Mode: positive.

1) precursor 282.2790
282.2792 / 100 C18H36NO+ precursor
69.0702 / 23 C5H9+
83.0858 / 20 C6H11+
91.8900 / 16
97.1014 / 14 C7H13+
55.0548 / 13 C4H7+
56.0501 / 10 C3H6N+
57.0704 / 8 C4H9+
240.2692 / 8 C16H34N+ (loss of C2H2O)
111.1173 / 8 C8H15+
95.0857 / 8 C7H11+
81.0702 / 8 C6H9+
264.2698 / 7 C18H34N+ (loss of H2O)
107.0857 / 7 C8H11+
Assignment: The ion is C18H36NO+. (p = 0.99). Eluted at 4.8 min.

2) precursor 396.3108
85.0285 / 100 C4H5O2+
396.3107 / 36 C23H42NO4+ precursor
60.0812 / 15 C3H10N+
69.0702 / 6 C5H9+
81.0700 / 4
86.0318 / 4
144.1021 / 4
95.0855 / 4
83.0856 / 3
55.0547 / 3
97.1012 / 2
109.1013 / 2
217.1951 / 2
67.0546 / 2
Assignment: The ion is C23H42NO4+. (p = 1.00). Eluted at 4.8 min.

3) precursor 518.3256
104.1071 / 100 C5H14NO+
184.0737 / 98 C5H15NO4P+
86.0965 / 25 C5H12N+
125.0003 / 10 C2H6O4P+
60.0812 / 6 C3H10N+
518.3254 / 4 C26H49NO7P+ precursor
185.0772 / 4
105.1105 / 4
500.3125 / 3
95.0858 / 2
479.9661 / 2
157.1499 / 2
181.8524 / 2
67.0548 / 2
Assignment: [M+H]+ of LPC 18:3, C26H48NO7P (rule-based lipid annotation). Eluted at 4.9 min.

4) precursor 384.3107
85.0285 / 100 C4H5O2+
384.3109 / 41 C22H42NO4+ precursor
60.0812 / 11 C3H10N+
84.0809 / 6 C5H10N+
86.0321 / 5
130.0869 / 5 C6H12NO2+
57.0703 / 4 C4H9+
227.8830 / 4
280.7092 / 4
91.8882 / 4
166.8748 / 4
172.0247 / 4
91.9047 / 4
121.9418 / 4
Assignment: The ion is C22H42NO4+. (p = 0.98). Eluted at 4.9 min.

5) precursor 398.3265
85.0285 / 100 C4H5O2+
398.3264 / 32 C23H44NO4+ precursor
60.0812 / 13 C3H10N+
86.0318 / 4
144.1021 / 3
339.2528 / 3
83.0857 / 2
81.0700 / 2
69.0702 / 1
237.2212 / 1
135.1171 / 1
219.2106 / 1
95.0855 / 1
97.1012 / 1
Assignment: The ion is C23H44NO4+. Class: Fatty Acyls. (p = 1.00). Eluted at 5.0 min.

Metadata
Species: Mus musculus
Instrument: Q Exactive
Material: feces
Treatment: mono-colonized with Fusobacterium mortiforum
Data set: Mono-Colonized GF Reporter Mice
